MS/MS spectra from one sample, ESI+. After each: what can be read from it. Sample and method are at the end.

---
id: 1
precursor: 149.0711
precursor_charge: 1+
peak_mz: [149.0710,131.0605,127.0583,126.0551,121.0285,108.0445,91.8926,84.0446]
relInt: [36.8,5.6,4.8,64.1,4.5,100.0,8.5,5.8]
ann: ["precursor","C8H7N2+",null,null,null,"C6H6NO+",null,"C4H6NO+"]
Call: Ion formula C8H9N2O+; adduct and structure open. Estimated probability 0.96. Retention 379 s.

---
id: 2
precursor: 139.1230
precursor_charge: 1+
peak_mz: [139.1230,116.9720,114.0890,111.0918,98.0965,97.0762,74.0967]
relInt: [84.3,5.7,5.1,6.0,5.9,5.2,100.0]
ann: ["precursor",null,null,"C6H11N2+","C6H12N+","C5H9N2+","C4H12N+"]
Call: Tentative composition C8H15N2+. Estimated probability 0.74. Retention 385 s.

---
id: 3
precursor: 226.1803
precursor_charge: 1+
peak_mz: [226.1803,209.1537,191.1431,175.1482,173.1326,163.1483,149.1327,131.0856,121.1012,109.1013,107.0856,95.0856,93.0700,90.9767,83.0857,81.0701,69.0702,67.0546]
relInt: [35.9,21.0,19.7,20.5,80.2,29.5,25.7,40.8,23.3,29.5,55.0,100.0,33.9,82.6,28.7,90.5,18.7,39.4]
ann: ["precursor","C13H21O2+","C13H19O+",null,"C13H17+","C12H19+","C11H17+","C10H11+","C9H13+","C8H13+","C8H11+","C7H11+","C7H9+",null,"C6H11+","C6H9+","C5H9+","C5H7+"]
Call: Ion formula C13H24NO2+; adduct and structure open. Estimated probability 1.00. Retention 398 s.

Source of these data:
Organism or sample type: Homo sapiens
Mass spectrometer: Q Exactive
Material: human milk
